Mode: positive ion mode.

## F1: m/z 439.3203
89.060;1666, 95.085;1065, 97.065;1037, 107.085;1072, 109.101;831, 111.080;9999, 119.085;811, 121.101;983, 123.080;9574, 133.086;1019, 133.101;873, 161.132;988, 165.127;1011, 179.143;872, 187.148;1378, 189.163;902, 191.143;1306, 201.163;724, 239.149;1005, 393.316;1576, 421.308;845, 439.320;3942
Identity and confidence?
Composition C29H43O3+; not identified further. It comes off at 443 s.
Assigned peaks: m/z 95.085 C7H11+; m/z 97.065 C6H9O+; m/z 107.085 C8H11+; m/z 109.101 C8H13+; m/z 111.080 C7H11O+; m/z 119.085 C9H11+; m/z 121.101 C9H13+; m/z 123.080 C8H11O+; m/z 133.101 C10H13+; m/z 161.132 C12H17+; m/z 165.127 C11H17O+; m/z 179.143 C12H19O+; m/z 187.148 C14H19+; m/z 189.163 C14H21+; m/z 191.143 C13H19O+; m/z 201.163 C15H21+; m/z 393.316 C28H41O+ (loss of CH2O2); m/z 421.308 C29H41O2+ (loss of H2O); m/z 439.320 C29H43O3+ precursor

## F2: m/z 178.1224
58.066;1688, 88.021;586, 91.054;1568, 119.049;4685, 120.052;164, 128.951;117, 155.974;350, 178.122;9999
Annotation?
Composition C11H16NO+; not identified further. Class: Benzene and substituted derivatives. It comes off at 474 s.
Structure candidates for C11H16NO [M]+, most likely first: (3-formylphenyl)methyl-trimethylazanium, C[N+](C)(C)Cc1cccc(C=O)c1, p=0.34; (2-formylphenyl)methyl-trimethylazanium, C[N+](C)(C)Cc1ccccc1C=O, p=0.27; trimethyl(phenacyl)azanium, C[N+](C)(C)CC(=O)c1ccccc1, p=0.16; (4-formylphenyl)methyl-trimethylazanium, C[N+](C)(C)Cc1ccc(C=O)cc1, p=0.04; other, p=0.19
Assigned peaks: m/z 58.066 C3H8N+ (loss of C8H8O); m/z 91.054 C7H7+ (loss of C4H9NO); m/z 119.049 C8H7O+ (loss of C3H9N); m/z 178.122 C11H16NO+ precursor

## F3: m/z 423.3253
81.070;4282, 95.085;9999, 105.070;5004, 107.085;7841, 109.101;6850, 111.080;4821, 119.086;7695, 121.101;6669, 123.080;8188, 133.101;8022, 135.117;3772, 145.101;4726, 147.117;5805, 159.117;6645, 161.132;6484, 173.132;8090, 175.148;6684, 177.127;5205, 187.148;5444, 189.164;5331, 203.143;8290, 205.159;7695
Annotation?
Composition C29H43O2+; not identified further. Class: Prenol lipids. It comes off at 434 s.
Assigned peaks: m/z 81.070 C6H9+; m/z 95.085 C7H11+; m/z 105.070 C8H9+; m/z 107.085 C8H11+; m/z 109.101 C8H13+; m/z 111.080 C7H11O+; m/z 119.086 C9H11+; m/z 121.101 C9H13+; m/z 123.080 C8H11O+; m/z 133.101 C10H13+; m/z 135.117 C10H15+; m/z 145.101 C11H13+; m/z 147.117 C11H15+; m/z 159.117 C12H15+; m/z 161.132 C12H17+; m/z 173.132 C13H17+; m/z 175.148 C13H19+; m/z 177.127 C12H17O+; m/z 187.148 C14H19+; m/z 189.164 C14H21+; m/z 203.143 C14H19O+; m/z 205.159 C14H21O+

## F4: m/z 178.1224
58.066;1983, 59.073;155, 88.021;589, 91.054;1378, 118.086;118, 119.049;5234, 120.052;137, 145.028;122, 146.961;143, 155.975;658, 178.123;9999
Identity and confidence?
Composition C11H16NO+; not identified further. Class: Benzene and substituted derivatives. It comes off at 421 s.
Structure candidates for C11H16NO [M]+, most likely first: (3-formylphenyl)methyl-trimethylazanium, C[N+](C)(C)Cc1cccc(C=O)c1, p=0.34; (2-formylphenyl)methyl-trimethylazanium, C[N+](C)(C)Cc1ccccc1C=O, p=0.27; trimethyl(phenacyl)azanium, C[N+](C)(C)CC(=O)c1ccccc1, p=0.16; (4-formylphenyl)methyl-trimethylazanium, C[N+](C)(C)Cc1ccc(C=O)cc1, p=0.04; other, p=0.19
Assigned peaks: m/z 58.066 C3H8N+ (loss of C8H8O); m/z 91.054 C7H7+ (loss of C4H9NO); m/z 119.049 C8H7O+ (loss of C3H9N); m/z 178.123 C11H16NO+ precursor

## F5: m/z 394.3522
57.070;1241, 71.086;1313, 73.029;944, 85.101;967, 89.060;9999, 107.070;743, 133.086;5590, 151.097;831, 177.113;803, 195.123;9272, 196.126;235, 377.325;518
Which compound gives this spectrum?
Likely formula C21H44O5 ([M+NH4]+, ion C21H48NO5+). Class: Organooxygen compounds. It comes off at 440 s.
Structure candidates for C21H44O5 [M+NH4]+, most likely first: 2-[2-[2-(2-tridecoxyethoxy)ethoxy]ethoxy]ethanol, CCCCCCCCCCCCCOCCOCCOCCOCCO, p=0.30; 2-[2-[2-[2-(11-methyldodecoxy)ethoxy]ethoxy]ethoxy]ethanol, CC(C)CCCCCCCCCCOCCOCCOCCOCCO, p=0.05; other, p=0.65
Assigned peaks: m/z 57.070 C4H9+; m/z 71.086 C5H11+; m/z 73.029 C3H5O2+; m/z 85.101 C6H13+; m/z 107.070 C4H11O3+; m/z 151.097 C6H15O4+; m/z 195.123 C8H19O5+ (loss of C13H29N); m/z 377.325 C21H45O5+ (loss of NH3)

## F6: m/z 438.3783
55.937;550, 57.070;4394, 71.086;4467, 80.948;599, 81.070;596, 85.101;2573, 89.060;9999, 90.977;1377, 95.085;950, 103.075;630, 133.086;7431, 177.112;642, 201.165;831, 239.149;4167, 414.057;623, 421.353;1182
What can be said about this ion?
Likely formula C23H48O6 ([M+NH4]+, ion C23H52NO6+). Class: Organooxygen compounds. It comes off at 423 s.
Structure candidates for C23H48O6 [M+NH4]+, most likely first: 2-[2-[2-[2-(2-tridecoxyethoxy)ethoxy]ethoxy]ethoxy]ethanol, CCCCCCCCCCCCCOCCOCCOCCOCCOCCO, p=0.30; other, p=0.70
Assigned peaks: m/z 57.070 C4H9+; m/z 71.086 C5H11+; m/z 81.070 C6H9+; m/z 85.101 C6H13+; m/z 95.085 C7H11+; m/z 103.075 C5H11O2+; m/z 239.149 C10H23O6+ (loss of C13H29N); m/z 421.353 C23H49O6+ (loss of NH3)

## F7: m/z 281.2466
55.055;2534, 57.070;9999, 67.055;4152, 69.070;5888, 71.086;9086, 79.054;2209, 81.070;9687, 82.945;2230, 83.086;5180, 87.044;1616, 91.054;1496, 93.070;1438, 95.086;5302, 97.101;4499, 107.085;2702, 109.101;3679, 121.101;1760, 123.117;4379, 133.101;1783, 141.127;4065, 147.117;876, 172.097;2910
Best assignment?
Composition C18H33O2+; not identified further. Class: Fatty Acyls. It comes off at 425 s.
Assigned peaks: m/z 55.055 C4H7+; m/z 57.070 C4H9+; m/z 67.055 C5H7+; m/z 69.070 C5H9+; m/z 71.086 C5H11+; m/z 79.054 C6H7+; m/z 81.070 C6H9+; m/z 83.086 C6H11+ (loss of C12H22O2); m/z 87.044 C4H7O2+ (loss of C14H26); m/z 91.054 C7H7+ (loss of C11H26O2); m/z 93.070 C7H9+ (loss of C11H24O2); m/z 95.086 C7H11+ (loss of C11H22O2); m/z 97.101 C7H13+ (loss of C11H20O2); m/z 107.085 C8H11+ (loss of C10H22O2); m/z 109.101 C8H13+ (loss of C10H20O2); m/z 121.101 C9H13+ (loss of C9H20O2); m/z 123.117 C9H15+ (loss of C9H18O2); m/z 133.101 C10H13+ (loss of C8H20O2); m/z 141.127 C9H17O+ (loss of C9H16O); m/z 147.117 C11H15+ (loss of C7H18O2)

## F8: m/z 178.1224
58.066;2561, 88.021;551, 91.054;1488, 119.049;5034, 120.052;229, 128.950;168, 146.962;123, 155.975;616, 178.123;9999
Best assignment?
Composition C11H16NO+; not identified further. Class: Benzene and substituted derivatives. It comes off at 442 s.
Structure candidates for C11H16NO [M]+, most likely first: (3-formylphenyl)methyl-trimethylazanium, C[N+](C)(C)Cc1cccc(C=O)c1, p=0.34; (2-formylphenyl)methyl-trimethylazanium, C[N+](C)(C)Cc1ccccc1C=O, p=0.27; trimethyl(phenacyl)azanium, C[N+](C)(C)CC(=O)c1ccccc1, p=0.16; (4-formylphenyl)methyl-trimethylazanium, C[N+](C)(C)Cc1ccc(C=O)cc1, p=0.04; other, p=0.19
Assigned peaks: m/z 58.066 C3H8N+ (loss of C8H8O); m/z 91.054 C7H7+ (loss of C4H9NO); m/z 119.049 C8H7O+ (loss of C3H9N); m/z 178.123 C11H16NO+ precursor

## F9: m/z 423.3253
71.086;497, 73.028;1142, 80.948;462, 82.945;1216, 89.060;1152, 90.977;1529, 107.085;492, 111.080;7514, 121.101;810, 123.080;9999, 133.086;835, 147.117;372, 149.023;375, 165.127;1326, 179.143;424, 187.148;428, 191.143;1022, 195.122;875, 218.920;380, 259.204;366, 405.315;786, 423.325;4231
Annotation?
Likely formula C29H42O2 ([M+H]+, ion C29H43O2+). It comes off at 474 s.
Structure candidates for C29H42O2 [M+H]+, most likely first: C=C(C)C1CCC2(C=O)CCC3(C)C(CCC4C5(C)CCC(=O)C(C)=C5CCC43C)C12, p=0.46; other, p=0.54
Assigned peaks: m/z 71.086 C5H11+; m/z 73.028 C3H5O2+; m/z 107.085 C8H11+; m/z 111.080 C7H11O+; m/z 121.101 C9H13+; m/z 123.080 C8H11O+; m/z 165.127 C11H17O+; m/z 179.143 C12H19O+; m/z 187.148 C14H19+; m/z 191.143 C13H19O+; m/z 405.315 C29H41O+ (loss of H2O); m/z 423.325 C29H43O2+ precursor

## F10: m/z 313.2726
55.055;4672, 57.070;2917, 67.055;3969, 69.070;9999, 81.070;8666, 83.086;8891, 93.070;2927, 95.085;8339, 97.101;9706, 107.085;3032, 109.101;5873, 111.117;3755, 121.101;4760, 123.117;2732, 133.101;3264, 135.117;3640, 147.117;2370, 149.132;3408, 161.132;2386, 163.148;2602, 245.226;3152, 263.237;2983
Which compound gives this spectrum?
Composition C19H37O3+; not identified further. Class: Fatty Acyls. It comes off at 442 s.
Assigned peaks: m/z 55.055 C4H7+; m/z 57.070 C4H9+; m/z 67.055 C5H7+; m/z 69.070 C5H9+; m/z 81.070 C6H9+; m/z 83.086 C6H11+; m/z 93.070 C7H9+; m/z 95.085 C7H11+; m/z 97.101 C7H13+; m/z 107.085 C8H11+; m/z 109.101 C8H13+; m/z 111.117 C8H15+; m/z 121.101 C9H13+ (loss of C10H24O3); m/z 123.117 C9H15+ (loss of C10H22O3); m/z 133.101 C10H13+ (loss of C9H24O3); m/z 135.117 C10H15+ (loss of C9H22O3); m/z 147.117 C11H15+ (loss of C8H22O3); m/z 149.132 C11H17+ (loss of C8H20O3); m/z 161.132 C12H17+ (loss of C7H20O3); m/z 163.148 C12H19+ (loss of C7H18O3); m/z 245.226 C18H29+ (loss of CH8O3); m/z 263.237 C18H31O+ (loss of CH6O2)

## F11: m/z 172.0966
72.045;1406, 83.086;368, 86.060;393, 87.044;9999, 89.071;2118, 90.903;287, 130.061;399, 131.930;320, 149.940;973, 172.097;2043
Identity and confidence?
Composition C8H14NO3+; not identified further. It comes off at 462 s.
Assigned peaks: m/z 72.045 C3H6NO+ (loss of C5H8O2); m/z 87.044 C4H7O2+ (loss of C4H7NO); m/z 172.097 C8H14NO3+ precursor

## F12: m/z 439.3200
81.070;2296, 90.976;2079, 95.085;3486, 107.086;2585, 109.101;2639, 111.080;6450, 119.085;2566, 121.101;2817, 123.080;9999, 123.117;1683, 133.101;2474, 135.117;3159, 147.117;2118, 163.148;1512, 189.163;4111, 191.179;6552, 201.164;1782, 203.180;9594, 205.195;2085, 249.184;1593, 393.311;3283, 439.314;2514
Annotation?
Composition C29H43O3+; not identified further. It comes off at 458 s.
Assigned peaks: m/z 81.070 C6H9+; m/z 95.085 C7H11+; m/z 107.086 C8H11+; m/z 109.101 C8H13+; m/z 111.080 C7H11O+; m/z 119.085 C9H11+; m/z 121.101 C9H13+; m/z 123.080 C8H11O+; m/z 123.117 C9H15+; m/z 133.101 C10H13+; m/z 135.117 C10H15+; m/z 147.117 C11H15+; m/z 163.148 C12H19+; m/z 189.163 C14H21+; m/z 191.179 C14H23+; m/z 201.164 C15H21+; m/z 203.180 C15H23+; m/z 205.195 C15H25+; m/z 249.184 C16H25O2+ (loss of C13H18O)

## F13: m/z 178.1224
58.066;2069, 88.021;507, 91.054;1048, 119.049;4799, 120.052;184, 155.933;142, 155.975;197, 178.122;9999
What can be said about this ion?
Composition C11H16NO+; not identified further. Class: Benzene and substituted derivatives. It comes off at 463 s.
Structure candidates for C11H16NO [M]+, most likely first: (3-formylphenyl)methyl-trimethylazanium, C[N+](C)(C)Cc1cccc(C=O)c1, p=0.34; (2-formylphenyl)methyl-trimethylazanium, C[N+](C)(C)Cc1ccccc1C=O, p=0.27; trimethyl(phenacyl)azanium, C[N+](C)(C)CC(=O)c1ccccc1, p=0.16; (4-formylphenyl)methyl-trimethylazanium, C[N+](C)(C)Cc1ccc(C=O)cc1, p=0.04; other, p=0.19
Assigned peaks: m/z 58.066 C3H8N+ (loss of C8H8O); m/z 91.054 C7H7+ (loss of C4H9NO); m/z 119.049 C8H7O+ (loss of C3H9N); m/z 178.122 C11H16NO+ precursor

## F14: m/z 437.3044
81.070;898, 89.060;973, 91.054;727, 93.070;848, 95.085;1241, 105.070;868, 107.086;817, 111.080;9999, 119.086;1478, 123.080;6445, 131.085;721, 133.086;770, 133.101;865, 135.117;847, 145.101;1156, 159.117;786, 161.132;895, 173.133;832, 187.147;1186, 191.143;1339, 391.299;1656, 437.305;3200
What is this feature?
Composition C29H41O3+; not identified further. It comes off at 431 s.
Assigned peaks: m/z 81.070 C6H9+; m/z 91.054 C7H7+; m/z 93.070 C7H9+; m/z 95.085 C7H11+; m/z 105.070 C8H9+; m/z 107.086 C8H11+; m/z 111.080 C7H11O+; m/z 119.086 C9H11+; m/z 123.080 C8H11O+; m/z 131.085 C10H11+; m/z 133.101 C10H13+; m/z 135.117 C10H15+; m/z 145.101 C11H13+; m/z 159.117 C12H15+; m/z 161.132 C12H17+; m/z 173.133 C13H17+; m/z 187.147 C14H19+; m/z 191.143 C13H19O+; m/z 391.299 C28H39O+ (loss of CH2O2); m/z 437.305 C29H41O3+ precursor

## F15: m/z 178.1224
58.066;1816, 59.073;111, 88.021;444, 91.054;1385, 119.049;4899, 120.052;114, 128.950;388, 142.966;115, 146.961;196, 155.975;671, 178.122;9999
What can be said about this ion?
Composition C11H16NO+; not identified further. It comes off at 431 s.
Structure candidates for C11H16NO [M]+, most likely first: (3-formylphenyl)methyl-trimethylazanium, C[N+](C)(C)Cc1cccc(C=O)c1, p=0.34; (2-formylphenyl)methyl-trimethylazanium, C[N+](C)(C)Cc1ccccc1C=O, p=0.27; trimethyl(phenacyl)azanium, C[N+](C)(C)CC(=O)c1ccccc1, p=0.16; (4-formylphenyl)methyl-trimethylazanium, C[N+](C)(C)Cc1ccc(C=O)cc1, p=0.04; other, p=0.19
Assigned peaks: m/z 58.066 C3H8N+ (loss of C8H8O); m/z 91.054 C7H7+ (loss of C4H9NO); m/z 119.049 C8H7O+ (loss of C3H9N); m/z 178.122 C11H16NO+ precursor

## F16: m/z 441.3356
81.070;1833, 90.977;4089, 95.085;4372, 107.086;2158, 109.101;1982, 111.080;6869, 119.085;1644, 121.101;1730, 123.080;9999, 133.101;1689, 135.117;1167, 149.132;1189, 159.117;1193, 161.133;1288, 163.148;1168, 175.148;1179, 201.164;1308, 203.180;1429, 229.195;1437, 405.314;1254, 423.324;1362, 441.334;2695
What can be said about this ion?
Composition C29H45O3+; not identified further. It comes off at 420 s.
Assigned peaks: m/z 81.070 C6H9+; m/z 95.085 C7H11+; m/z 107.086 C8H11+; m/z 109.101 C8H13+; m/z 111.080 C7H11O+; m/z 119.085 C9H11+; m/z 121.101 C9H13+; m/z 123.080 C8H11O+; m/z 133.101 C10H13+; m/z 135.117 C10H15+; m/z 149.132 C11H17+; m/z 159.117 C12H15+; m/z 161.133 C12H17+; m/z 163.148 C12H19+; m/z 175.148 C13H19+; m/z 201.164 C15H21+; m/z 203.180 C15H23+; m/z 229.195 C17H25+; m/z 405.314 C29H41O+ (loss of 2 H2O); m/z 423.324 C29H43O2+ (loss of H2O); m/z 441.334 C29H45O3+ precursor

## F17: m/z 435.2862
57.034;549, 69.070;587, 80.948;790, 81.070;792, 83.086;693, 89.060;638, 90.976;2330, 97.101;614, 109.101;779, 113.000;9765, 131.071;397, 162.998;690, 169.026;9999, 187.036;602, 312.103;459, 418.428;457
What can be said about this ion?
Likely formula C22H43O6P ([M+H]+, ion C22H44O6P+). It comes off at 469 s.
Structure candidates for C22H43O6P [M+H]+, most likely first: CCCCCCCCC=CCCCCCCC=COCC(O)COP(=O)(O)OC (in silico), p=0.15; other, p=0.85
Assigned peaks: m/z 57.034 C3H5O+; m/z 69.070 C5H9+; m/z 81.070 C6H9+; m/z 83.086 C6H11+; m/z 97.101 C7H13+; m/z 109.101 C8H13+; m/z 113.000 CH6O4P+; m/z 169.026 C4H10O5P+; m/z 187.036 C4H12O6P+

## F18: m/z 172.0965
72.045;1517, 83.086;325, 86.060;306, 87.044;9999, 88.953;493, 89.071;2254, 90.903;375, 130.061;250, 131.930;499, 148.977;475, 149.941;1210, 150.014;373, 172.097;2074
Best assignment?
Composition C8H14NO3+; not identified further. It comes off at 441 s.
Assigned peaks: m/z 72.045 C3H6NO+ (loss of C5H8O2); m/z 87.044 C4H7O2+ (loss of C4H7NO); m/z 172.097 C8H14NO3+ precursor

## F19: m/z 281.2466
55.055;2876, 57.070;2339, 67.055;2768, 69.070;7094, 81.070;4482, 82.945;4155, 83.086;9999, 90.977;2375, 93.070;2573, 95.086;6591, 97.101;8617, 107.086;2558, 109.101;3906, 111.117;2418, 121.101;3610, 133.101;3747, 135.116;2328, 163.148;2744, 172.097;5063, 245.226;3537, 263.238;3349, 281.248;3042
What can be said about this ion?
Composition C18H33O2+; not identified further. Class: Fatty Acyls. It comes off at 442 s.
Assigned peaks: m/z 55.055 C4H7+; m/z 57.070 C4H9+; m/z 67.055 C5H7+; m/z 69.070 C5H9+; m/z 81.070 C6H9+; m/z 83.086 C6H11+ (loss of C12H22O2); m/z 93.070 C7H9+ (loss of C11H24O2); m/z 95.086 C7H11+ (loss of C11H22O2); m/z 97.101 C7H13+ (loss of C11H20O2); m/z 107.086 C8H11+ (loss of C10H22O2); m/z 109.101 C8H13+ (loss of C10H20O2); m/z 111.117 C8H15+ (loss of C10H18O2); m/z 121.101 C9H13+ (loss of C9H20O2); m/z 133.101 C10H13+ (loss of C8H20O2); m/z 135.116 C10H15+ (loss of C8H18O2); m/z 163.148 C12H19+ (loss of C6H14O2); m/z 245.226 C18H29+ (loss of 2 H2O); m/z 263.238 C18H31O+ (loss of H2O); m/z 281.248 C18H33O2+ precursor

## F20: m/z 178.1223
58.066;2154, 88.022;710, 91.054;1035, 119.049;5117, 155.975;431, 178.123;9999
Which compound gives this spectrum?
Composition C11H16NO+; not identified further. Class: Benzene and substituted derivatives. It comes off at 452 s.
Structure candidates for C11H16NO [M]+, most likely first: (3-formylphenyl)methyl-trimethylazanium, C[N+](C)(C)Cc1cccc(C=O)c1, p=0.34; (2-formylphenyl)methyl-trimethylazanium, C[N+](C)(C)Cc1ccccc1C=O, p=0.27; trimethyl(phenacyl)azanium, C[N+](C)(C)CC(=O)c1ccccc1, p=0.16; (4-formylphenyl)methyl-trimethylazanium, C[N+](C)(C)Cc1ccc(C=O)cc1, p=0.04; other, p=0.19
Assigned peaks: m/z 58.066 C3H8N+ (loss of C8H8O); m/z 91.054 C7H7+ (loss of C4H9NO); m/z 119.049 C8H7O+ (loss of C3H9N); m/z 178.123 C11H16NO+ precursor

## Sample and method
Organism or sample type: Mus musculus
Instrument: Q Exactive
Preparation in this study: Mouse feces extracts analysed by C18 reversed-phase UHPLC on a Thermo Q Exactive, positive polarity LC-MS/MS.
Medium: normal chow diet
Material: feces
Genotype: wild type
Dataset: SEED - Fpr1
Accession: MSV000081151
